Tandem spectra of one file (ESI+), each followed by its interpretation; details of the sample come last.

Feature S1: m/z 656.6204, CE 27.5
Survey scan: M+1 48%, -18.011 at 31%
282.279 | 100 <C18H36NO+>; 60.045 | 65 <C2H6NO+>; 264.270 | 45 <C18H34N+>; 638.606 | 38 <C40H80NO4+ loss of H2O>; 91.949 | 35; 91.955 | 32; 300.290 | 29 <C18H38NO2+>; 620.605 | 22 <C40H78NO3+ loss of 2 H2O>; 393.684 | 15; 342.399 | 14; 75.100 | 12; 315.736 | 12; 65.089 | 11
Annotation?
Ion C40H82NO5+, likely [M+H]+ of C40H81NO5; structure open. RT = 849 s

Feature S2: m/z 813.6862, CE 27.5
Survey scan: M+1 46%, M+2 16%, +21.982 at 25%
184.074 | 100 <C5H15NO4P+>; 185.078 | 4; 86.097 | 4 <C5H12N+>
Identity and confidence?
[M+H]+ of SM 42:2;O2, C47H93N2O6P (rule-based lipid annotation). RT = 851 s

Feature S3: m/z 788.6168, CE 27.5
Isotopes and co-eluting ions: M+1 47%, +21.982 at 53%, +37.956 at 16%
184.074 | 100 <C5H15NO4P+>
What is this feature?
phosphatidylcholine; PC 36:1; C44H86NO8P; [M+H]+. RT = 857 s

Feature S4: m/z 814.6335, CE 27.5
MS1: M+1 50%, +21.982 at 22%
184.074 | 100 <C5H15NO4P+>; 86.097 | 4 <C5H12N+>
What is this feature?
PC 38:2, C46H88NO8P, [M+H]+; phosphatidylcholine by its class-specific fragments. Only the total of carbons and double bonds is known. RT = 859 s

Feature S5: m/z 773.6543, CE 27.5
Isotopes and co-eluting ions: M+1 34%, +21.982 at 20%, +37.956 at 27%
184.074 | 100 <C5H15NO4P+>
Identity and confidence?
Lipid SM 39:1;O2 (C44H89N2O6P, [M+H]+); chains and positions are not fixed. RT = 861 s

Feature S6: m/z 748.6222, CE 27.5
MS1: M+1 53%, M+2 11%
184.074 | 100 <C5H15NO4P+>
Which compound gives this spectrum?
Lipid PC O-34:0 (C42H86NO7P, [M+H]+); chains and positions are not fixed. RT = 861 s

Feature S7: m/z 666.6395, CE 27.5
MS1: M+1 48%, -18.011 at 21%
60.045 | 100 <C2H6NO+>; 282.281 | 70 <C18H36NO+>; 300.291 | 60 <C18H38NO2+>; 648.628 | 57 <C42H82NO3+ loss of H2O>; 264.269 | 41 <C18H34N+>; 91.949 | 40; 318.302 | 29 <C18H40NO3+>; 630.613 | 26; 265.253 | 25 <C18H33O+>; 91.955 | 22; 624.503 | 19; 590.745 | 17; 160.925 | 14; 388.080 | 14; 174.797 | 14; 101.893 | 13; 251.112 | 13; 69.059 | 13; 119.006 | 13
What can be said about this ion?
Ion C42H84NO4+, likely [M+H]+ of C42H83NO4; structure open. RT = 861 s

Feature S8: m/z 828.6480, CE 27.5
184.074 | 100 <C5H15NO4P+>; 648.627 | 13; 91.949 | 10; 60.045 | 7 <C2H6NO+>; 300.291 | 7 <C18H38NO2+>; 282.281 | 7 <C18H36NO+>; 813.316 | 4
What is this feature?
Ion C47H91NO8P+, likely [M+H]+ of C47H90NO8P; structure open. RT = 863 s

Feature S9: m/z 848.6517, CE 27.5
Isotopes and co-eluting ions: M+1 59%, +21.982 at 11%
184.074 | 100 <C5H15NO4P+>; 86.097 | 4 <C5H12N+>
What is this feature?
Level 3: PC O-42:6 | C50H90NO7P | [M+H]+. Sum composition; the individual chains are not resolved. RT = 866 s

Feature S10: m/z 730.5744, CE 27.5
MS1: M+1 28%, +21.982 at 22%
339.291 | 100 <C21H39O3+>; 91.951 | 68; 184.074 | 64 <C5H15NO4P+>; 367.323 | 34 <C23H43O3+>; 468.769 | 17; 392.295 | 17; 580.664 | 15; 97.102 | 15 <C7H13+>; 621.650 | 14; 639.234 | 13; 169.098 | 12; 57.034 | 10 <C3H5O+>
Best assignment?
Ion formula C41H81NO7P+; adduct and structure open. Class: Glycerophospholipids. RT = 866 s

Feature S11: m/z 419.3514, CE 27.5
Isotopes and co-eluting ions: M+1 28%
107.050 | 100 <C7H7O+>; 149.060 | 9 <C9H9O2+>; 71.086 | 6 <C5H11+>; 57.070 | 5 <C4H9+>
Best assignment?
Ion formula C27H47O3+; adduct and structure open. RT = 868 s

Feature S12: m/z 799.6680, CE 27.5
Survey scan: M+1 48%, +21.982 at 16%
184.074 | 100 <C5H15NO4P+>
Best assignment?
Lipid SM 41:2;O2 (C46H91N2O6P, [M+H]+); chains and positions are not fixed. RT = 872 s

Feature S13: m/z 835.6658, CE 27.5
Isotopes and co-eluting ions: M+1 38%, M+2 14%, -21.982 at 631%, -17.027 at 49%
652.601 | 100; 86.097 | 35 <C5H12N+>; 184.074 | 34; 91.952 | 30; 146.982 | 24 <C2H5NaO4P+>; 776.588 | 23; 544.866 | 11; 591.425 | 11 <C32H61N2NaO4P+>; 295.123 | 9
What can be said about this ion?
Ion C47H93N2NaO6P+, likely [M+Na]+ of C47H93N2O6P; structure open. RT = 872 s

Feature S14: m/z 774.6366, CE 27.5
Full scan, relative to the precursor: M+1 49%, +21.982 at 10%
184.074 | 100 <C5H15NO4P+>
What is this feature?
Lipid PC O-36:1 (C44H88NO7P, [M+H]+); chains and positions are not fixed. RT = 875 s

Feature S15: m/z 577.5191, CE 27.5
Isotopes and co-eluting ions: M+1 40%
577.521 | 100 <C37H69O4+ (precursor)>; 95.086 | 84 <C7H11+>; 81.070 | 73 <C6H9+>; 83.086 | 69 <C6H11+>; 57.070 | 65 <C4H9+>; 71.086 | 64 <C5H11+>; 109.102 | 55 <C8H13+>; 97.102 | 49 <C7H13+>; 85.102 | 43 <C6H13+>; 69.070 | 43 <C5H9+>; 67.055 | 36 <C5H7+>; 91.951 | 29; 265.253 | 25 <C18H33O+>; 121.102 | 23 <C9H13+>; 135.117 | 23 <C10H15+>; 123.117 | 20 <C9H15+>; 111.118 | 18 <C8H15+>; 55.055 | 14 <C4H7+>; 239.238 | 11 <C16H31O+>; 107.086 | 10 <C8H11+>; 93.070 | 9 <C7H9+>; 149.133 | 8 <C11H17+>; 137.133 | 8 <C10H17+>; 269.152 | 7; 99.117 | 6 <C7H15+>
Identity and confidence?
Ion formula probably C37H69O4+. RT = 879 s

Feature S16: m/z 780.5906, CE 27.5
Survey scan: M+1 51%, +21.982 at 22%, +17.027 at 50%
361.274 | 100 <C23H37O3+>; 420.324 | 66; 91.953 | 51; 184.075 | 50 <C5H15NO4P+>; 119.087 | 39 <C9H11+>; 146.983 | 37; 95.086 | 37 <C7H11+>; 81.070 | 32 <C6H9+>; 93.071 | 31 <C7H9+>; 67.055 | 30 <C5H7+>; 121.102 | 30 <C9H13+>; 133.102 | 28 <C10H13+>; 117.071 | 28 <C9H9+>; 322.348 | 28 <C22H44N+>; 129.055 | 27 <C6H9O3+>; 91.947 | 25; 203.181 | 24 <C15H23+>; 597.486 | 22; 79.055 | 21 <C6H7+>; 107.086 | 21 <C8H11+>; 69.070 | 20 <C5H9+>; 91.055 | 19 <C7H7+>; 460.190 | 19; 147.117 | 18 <C11H15+>; 105.071 | 17 <C8H9+>; 515.183 | 14; 131.086 | 14 <C10H11+>; 64.084 | 11
Which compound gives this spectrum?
Ion formula C45H83NO7P+; adduct and structure open. Class: Glycerophospholipids. RT = 879 s

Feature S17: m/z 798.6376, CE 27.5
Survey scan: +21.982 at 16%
184.074 | 100 <C5H15NO4P+>; 86.097 | 5 <C5H12N+>
What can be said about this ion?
ether phosphatidylcholine; PC O-38:3; C46H88NO7P; [M+H]+. RT = 881 s

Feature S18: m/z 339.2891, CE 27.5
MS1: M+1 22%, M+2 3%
339.291 | 100 <C21H39O3+ (precursor)>; 83.086 | 34 <C6H11+>; 95.086 | 31 <C7H11+>; 69.070 | 29 <C5H9+>; 97.102 | 24 <C7H13+>; 81.070 | 23 <C6H9+>; 121.102 | 19 <C9H13+>; 109.102 | 18 <C8H13+>; 135.117 | 17 <C10H15+>; 57.070 | 12 <C4H9+>; 57.034 | 12 <C3H5O+>; 149.133 | 10 <C11H17+ loss of C10H22O3>; 67.055 | 10 <C5H7+>; 107.086 | 9 <C8H11+>; 71.086 | 8 <C5H11+>; 55.055 | 8 <C4H7+>; 111.117 | 8 <C8H15+>; 62.982 | 7; 93.070 | 7 <C7H9+>; 97.065 | 7 <C6H9O+>; 123.117 | 6 <C9H15+>; 265.254 | 5 <C18H33O+ loss of C3H6O2>; 91.950 | 5; 85.101 | 5 <C6H13+>; 139.112 | 5 <C9H15O+>; 111.081 | 4 <C7H11O+>; 153.128 | 3 <C10H17O+ loss of C11H22O2>; 125.097 | 3 <C8H13O+>; 247.243 | 3 <C18H31+ loss of C3H8O3>; 79.055 | 3 <C6H7+>; 163.149 | 3 <C12H19+ loss of C9H20O3>; 137.133 | 2 <C10H17+>; 125.134 | 2 <C9H17+>; 91.956 | 2; 165.166 | 2; 151.148 | 2 <C11H19+ loss of C10H20O3>
Annotation?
Ion formula C21H39O3+; adduct and structure open. Class: Glycerolipids. Possibly formed in the source. RT = 881 s

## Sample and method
Species: Mus musculus
Acquired on: Thermo Q Exactive Orbitrap
Medium: high-fat diet
Treatment: vehicle
Material: blood plasma
This injection: sample source: Plasma; chromatography: Reversed phase; Thermo Acclaim C30 (150 x 2.1mm,3um); diet: HFD
Title: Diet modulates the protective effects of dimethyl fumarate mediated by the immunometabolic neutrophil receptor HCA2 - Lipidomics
